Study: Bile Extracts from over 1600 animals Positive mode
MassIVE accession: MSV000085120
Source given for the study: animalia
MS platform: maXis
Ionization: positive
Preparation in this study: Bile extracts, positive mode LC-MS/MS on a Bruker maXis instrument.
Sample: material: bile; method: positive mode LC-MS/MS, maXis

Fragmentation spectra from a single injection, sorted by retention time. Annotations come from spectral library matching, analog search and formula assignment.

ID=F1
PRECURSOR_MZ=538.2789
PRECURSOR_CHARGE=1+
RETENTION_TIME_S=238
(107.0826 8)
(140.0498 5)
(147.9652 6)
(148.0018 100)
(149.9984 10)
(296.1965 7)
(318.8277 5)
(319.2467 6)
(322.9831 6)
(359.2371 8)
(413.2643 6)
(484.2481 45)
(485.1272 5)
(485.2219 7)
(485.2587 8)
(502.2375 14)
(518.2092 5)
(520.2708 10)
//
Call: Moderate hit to Taurocholic acid, CC(CCC(O)=NCCS(=O)(=O)O)C1CCC2C3C(O)CC4CC(O)CCC4(C)C3CC(O)C12C; C26H45NO7S as [M+Na]+. The formula is firmer than the structure.

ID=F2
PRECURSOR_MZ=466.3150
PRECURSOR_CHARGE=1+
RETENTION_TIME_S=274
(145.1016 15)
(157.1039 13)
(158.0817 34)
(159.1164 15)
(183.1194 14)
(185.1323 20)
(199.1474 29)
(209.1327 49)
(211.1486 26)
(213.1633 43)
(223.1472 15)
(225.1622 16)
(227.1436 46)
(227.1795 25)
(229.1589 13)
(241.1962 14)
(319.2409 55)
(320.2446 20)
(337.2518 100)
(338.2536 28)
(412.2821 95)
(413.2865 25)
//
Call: glycocholic acid, C26H43NO6, [M+H]+, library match (level 2). SMILES CC12CCC(O)CC1CC(O)C1C2CC(O)C2(C)C(C(C)CCC(=O)NCC(=O)O)CCC12

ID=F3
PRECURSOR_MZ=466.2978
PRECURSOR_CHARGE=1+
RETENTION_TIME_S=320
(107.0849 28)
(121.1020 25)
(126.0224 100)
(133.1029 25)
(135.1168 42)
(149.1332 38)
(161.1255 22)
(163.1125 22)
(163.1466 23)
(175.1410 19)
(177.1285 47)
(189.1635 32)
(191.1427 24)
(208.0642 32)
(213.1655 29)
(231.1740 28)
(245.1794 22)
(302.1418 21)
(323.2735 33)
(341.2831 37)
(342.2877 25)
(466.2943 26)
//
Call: [M+H-H2O]+ of C26H45NO5S: Taurolithocholic acid, CC(CCC(=O)NCCS(=O)(=O)O)C1CCC2C3CCC4CC(O)CCC4(C)C3CCC12C, or an isomer much like it. Likely class: Steroids and steroid derivatives.
Candidates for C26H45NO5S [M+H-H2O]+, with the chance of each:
  Taurolithocholic acid, CC(CCC(=O)NCCS(=O)(=O)O)C1CCC2C3CCC4CC(O)CCC4(C)C3CCC12C, p=0.41
  not listed, p=0.59
